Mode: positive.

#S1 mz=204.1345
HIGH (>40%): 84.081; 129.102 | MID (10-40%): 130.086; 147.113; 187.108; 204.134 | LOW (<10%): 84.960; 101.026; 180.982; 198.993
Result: Ion C8H18N3O3+, likely [M+H]+ of C8H17N3O3; structure open. Likely class: Carboxylic acids and derivatives. tR 0.5 min.
Candidates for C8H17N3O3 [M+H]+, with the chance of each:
GK dipeptide, NCCCCC(NC(=O)CN)C(=O)O, p=0.51
lysylglycine, NCCCCC(N)C(=O)NCC(=O)O, p=0.10
something else, p=0.39

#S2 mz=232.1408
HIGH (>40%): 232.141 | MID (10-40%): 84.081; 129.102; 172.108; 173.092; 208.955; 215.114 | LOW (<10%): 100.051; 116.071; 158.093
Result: Ion C8H18N5O3+, likely [M+H]+ of C8H17N5O3; structure open. Likely class: Carboxylic acids and derivatives. tR 0.6 min.
Candidates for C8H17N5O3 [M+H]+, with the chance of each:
Gly-Arg, N=C(N)NCCCC(NC(=O)CN)C(=O)O, p=0.13
Arginylglycine, N=C(N)NCCCC(N)C(=O)NCC(=O)O, p=0.06
something else, p=0.81

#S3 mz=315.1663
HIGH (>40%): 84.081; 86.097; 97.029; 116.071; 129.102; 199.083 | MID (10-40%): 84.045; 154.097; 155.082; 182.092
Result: Ion C13H23N4O5+, likely [M+H]+ of C13H22N4O5; structure open. tR 0.7 min.
Candidates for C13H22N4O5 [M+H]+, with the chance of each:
Gln-Ala-Pro, CC(NC(=O)C(N)CCC(N)=O)C(=O)N1CCCC1C(=O)O, p=0.21
Ala-Gln-Pro, CC(N)C(=O)NC(CCC(N)=O)C(=O)N1CCCC1C(=O)O, p=0.09
something else, p=0.70

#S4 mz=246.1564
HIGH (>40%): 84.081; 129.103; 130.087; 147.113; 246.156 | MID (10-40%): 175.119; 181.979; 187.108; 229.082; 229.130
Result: Ion C9H20N5O3+, likely [M+H]+ of C9H19N5O3; structure open. Likely class: Carboxylic acids and derivatives. tR 0.6 min.
Candidates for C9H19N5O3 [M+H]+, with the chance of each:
alanylarginine, CC(N)C(=O)NC(CCCN=C(N)N)C(=O)O, p=0.08
Arginylalanine, CC(NC(=O)C(N)CCCNC(=N)N)C(=O)O, p=0.08
something else, p=0.84

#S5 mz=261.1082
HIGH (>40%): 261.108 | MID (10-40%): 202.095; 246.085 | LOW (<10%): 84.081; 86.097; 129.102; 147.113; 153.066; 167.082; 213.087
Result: Ion C10H17N2O6+, likely [M+H]+ of C10H16N2O6; structure open. Likely class: Carboxylic acids and derivatives. tR 0.6 min.
Candidates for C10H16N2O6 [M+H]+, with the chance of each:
COC1=C(N)CC(O)(CO)C(O)C1=NCC(=O)O (in silico), p=0.12
COC1=C(N)C(O)C(O)(CO)CC1=NCC(=O)O (in silico), p=0.07
something else, p=0.81

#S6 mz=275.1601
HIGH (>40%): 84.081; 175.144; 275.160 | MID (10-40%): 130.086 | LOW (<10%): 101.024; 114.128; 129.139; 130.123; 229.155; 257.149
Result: Ion C12H23N2O5+, likely [M+H]+ of C12H22N2O5; structure open. Likely class: Carboxylic acids and derivatives. tR 0.8 min.
Candidates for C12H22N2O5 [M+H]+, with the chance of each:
CN(C)CCCCC(NC(=O)CCC(=O)O)C(=O)O (in silico), p=0.12
something else, p=0.88

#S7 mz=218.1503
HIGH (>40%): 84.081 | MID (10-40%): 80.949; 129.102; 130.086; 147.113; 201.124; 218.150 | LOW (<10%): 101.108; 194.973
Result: Composition C9H20N3O3+; not identified further. Likely class: Carboxylic acids and derivatives. tR 0.6 min.

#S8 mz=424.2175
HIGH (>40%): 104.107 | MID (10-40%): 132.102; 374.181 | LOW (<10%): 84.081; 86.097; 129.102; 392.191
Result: The ion is best explained as C18H34NO10+. tR 0.7 min.

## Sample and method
Source given for the study: environmental samples
Instrument: Q Exactive
Extract: PPL solid-phase extraction
Material: seawater dissolved organic matter
Method: positive mode
Setting: sea foam
Project: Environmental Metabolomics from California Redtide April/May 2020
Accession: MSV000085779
